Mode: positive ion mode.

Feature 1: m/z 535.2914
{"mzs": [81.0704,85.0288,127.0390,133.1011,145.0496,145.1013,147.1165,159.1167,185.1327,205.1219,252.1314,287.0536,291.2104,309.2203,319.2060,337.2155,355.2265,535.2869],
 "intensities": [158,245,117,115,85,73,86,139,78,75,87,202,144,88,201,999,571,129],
 "annotation": ["C6H9+","C4H5O2+","","C10H13+","C6H9O4+","C11H13+","C11H15+","C12H15+","C14H17+","","","","C22H27+","C22H29O+","","C23H29O2+","C23H31O3+","C29H43O9+ (precursor)"]}
Interpretation: C29H42O9, [M+H]+: CC12CCC(OC3OC(CO)C(O)C(O)C3O)CC1=CCC1C2CCC2(C)C(C3=CC(=O)OC3)CCC12O or an isomer (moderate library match). Retention time: 5.3 min.

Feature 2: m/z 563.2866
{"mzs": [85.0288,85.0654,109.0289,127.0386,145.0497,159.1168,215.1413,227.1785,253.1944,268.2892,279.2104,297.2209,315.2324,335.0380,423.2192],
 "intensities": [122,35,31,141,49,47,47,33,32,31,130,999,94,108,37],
 "annotation": ["C4H5O2+","","","C6H7O3+","C6H9O4+","C12H15+","","","","","C21H27+","C21H29O+","C21H31O2+","",""]}
Interpretation: Ion formula C30H43O10+; adduct and structure open. Retention time: 6.0 min.

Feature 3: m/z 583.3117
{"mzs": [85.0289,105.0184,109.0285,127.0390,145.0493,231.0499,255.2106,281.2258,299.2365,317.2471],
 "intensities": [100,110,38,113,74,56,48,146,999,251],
 "annotation": ["C4H5O2+","C3H5O4+","","C6H7O3+","C6H9O4+","C9H11O7+","C19H27+","C21H29+","C21H31O+","C21H33O2+"]}
Interpretation: Likely formula C30H46O11 ([M+H]+, ion C30H47O11+). Retention time: 6.3 min.
Candidates for C30H46O11 [M+H]+, with the chance of each: CC(=O)C1CCC2(O)C3CCC4CC(OC5OC(COC(=O)CC(=O)O)C(O)C(O)C5O)CCC4(C)C3CCC12C (in silico) 15%; other 85%

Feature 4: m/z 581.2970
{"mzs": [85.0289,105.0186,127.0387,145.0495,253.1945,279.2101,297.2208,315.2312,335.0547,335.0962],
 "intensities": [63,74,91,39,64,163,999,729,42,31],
 "annotation": ["C4H5O2+","C3H5O4+","C6H7O3+","","C19H25+","C21H27+","C21H29O+","C21H31O2+","",""]}
Interpretation: Ion formula C30H45O11+; adduct and structure open. Retention time: 6.3 min.

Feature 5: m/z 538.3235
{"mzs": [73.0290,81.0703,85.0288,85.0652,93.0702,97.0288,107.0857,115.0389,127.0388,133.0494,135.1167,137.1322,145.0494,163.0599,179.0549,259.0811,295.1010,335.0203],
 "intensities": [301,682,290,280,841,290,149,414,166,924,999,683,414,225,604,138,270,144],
 "annotation": ["C3H5O2+","C6H9+","C4H5O2+","C5H9O+","C7H9+","C5H5O2+","C8H11+","C5H7O3+","C6H7O3+","C5H9O4+","C10H15+","C10H17+","C6H9O4+","C6H11O5+","C6H11O6+","C11H15O7+","",""]}
Interpretation: Likely formula C25H44O11 ([M+NH4]+, ion C25H48NO11+). Retention time: 5.8 min.

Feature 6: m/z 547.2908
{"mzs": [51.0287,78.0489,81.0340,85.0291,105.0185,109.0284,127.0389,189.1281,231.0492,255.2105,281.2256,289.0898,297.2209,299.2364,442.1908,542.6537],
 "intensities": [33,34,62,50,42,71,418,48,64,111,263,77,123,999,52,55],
 "annotation": ["","","C5H5O+","C4H5O2+","C3H5O4+","C6H5O2+","C6H7O3+","C13H17O+","C9H11O7+","C19H27+","C21H29+","","C21H29O+","C21H31O+","",""]}
Interpretation: Ion formula C30H43O9+; adduct and structure open. This ion alone may not settle the call. Retention time: 6.3 min.

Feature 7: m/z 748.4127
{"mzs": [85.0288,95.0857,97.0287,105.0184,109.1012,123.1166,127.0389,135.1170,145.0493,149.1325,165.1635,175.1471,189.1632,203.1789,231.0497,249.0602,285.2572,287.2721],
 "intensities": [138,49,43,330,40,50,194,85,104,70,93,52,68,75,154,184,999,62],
 "annotation": ["C4H5O2+","C7H11+","C5H5O2+","C3H5O4+","C8H13+","C9H15+","C6H7O3+","C10H15+","C6H9O4+","C11H17+","C12H21+","","C14H21+","C15H23+","C9H11O7+","C9H13O8+","C21H33+",""]}
Interpretation: Likely formula C36H58O15 ([M+NH4]+, ion C36H62NO15+). Retention time: 5.8 min.

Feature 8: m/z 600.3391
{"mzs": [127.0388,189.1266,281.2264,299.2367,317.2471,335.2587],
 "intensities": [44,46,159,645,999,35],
 "annotation": ["C6H7O3+","C13H17O+","C21H29+","C21H31O+","C21H33O2+",""]}
Interpretation: Ion formula C30H50NO11+; adduct and structure open. This ion alone may not settle the call. Retention time: 6.5 min.

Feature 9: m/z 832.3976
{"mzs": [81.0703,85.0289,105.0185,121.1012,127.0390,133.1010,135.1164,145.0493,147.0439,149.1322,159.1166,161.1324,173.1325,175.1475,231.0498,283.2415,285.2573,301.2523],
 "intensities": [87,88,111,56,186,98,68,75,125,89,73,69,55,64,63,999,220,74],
 "annotation": ["C6H9+","C4H5O2+","C3H5O4+","C9H13+","C6H7O3+","C10H13+","C10H15+","C6H9O4+","C9H7O2+","C11H17+","C12H15+","C12H17+","C13H17+","C13H19+","C9H11O7+","C21H31+","C21H33+","C21H33O+"]}
Interpretation: Likely formula C39H58O18 ([M+NH4]+, ion C39H62NO18+). Retention time: 5.2 min.

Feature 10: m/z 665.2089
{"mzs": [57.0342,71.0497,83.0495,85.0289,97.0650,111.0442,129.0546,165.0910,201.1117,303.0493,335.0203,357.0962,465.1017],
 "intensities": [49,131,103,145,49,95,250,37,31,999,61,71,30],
 "annotation": ["C3H5O+","C4H7O+","C5H7O+","C4H5O2+","C6H9O+","C6H7O2+","C6H9O3+","","","C15H11O7+","","C19H17O7+",""]}
Interpretation: Likely formula C31H36O16 ([M+H]+, ion C31H37O16+). Class: Flavonoids. Retention time: 5.8 min.

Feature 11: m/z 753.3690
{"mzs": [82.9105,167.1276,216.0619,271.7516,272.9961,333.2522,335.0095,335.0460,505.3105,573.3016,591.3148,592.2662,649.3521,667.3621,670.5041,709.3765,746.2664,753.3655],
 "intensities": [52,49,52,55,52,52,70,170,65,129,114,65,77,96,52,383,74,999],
 "annotation": ["","","","","","","","","","C30H46NaO9+","C30H48NaO10+","","","","","C35H58NaO13+ (CO2 lost)","","C36H58NaO15+ (precursor)"]}
Interpretation: Likely formula C36H58O15 ([M+Na]+, ion C36H58NaO15+). This ion alone may not settle the call. Retention time: 5.7 min.

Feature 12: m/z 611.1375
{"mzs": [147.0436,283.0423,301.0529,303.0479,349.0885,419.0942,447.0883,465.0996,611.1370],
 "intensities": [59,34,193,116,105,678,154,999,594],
 "annotation": ["C9H7O2+","","C10H14NaO9+","C13H12NaO7+","C15H18NaO8+","C18H20NaO10+","C19H20NaO11+","C19H22NaO12+","C28H28NaO14+ (precursor)"]}
Interpretation: Likely formula C28H28O14 ([M+Na]+, ion C28H28NaO14+). Retention time: 5.3 min.

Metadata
Organism: Euonymus atropurpureus
Instrument: Orbitrap Fusion
Study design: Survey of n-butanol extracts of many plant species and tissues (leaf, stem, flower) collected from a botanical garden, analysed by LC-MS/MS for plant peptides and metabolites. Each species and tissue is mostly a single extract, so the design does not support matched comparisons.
Material: leaf
Setting: botanical garden, adult live plants
Data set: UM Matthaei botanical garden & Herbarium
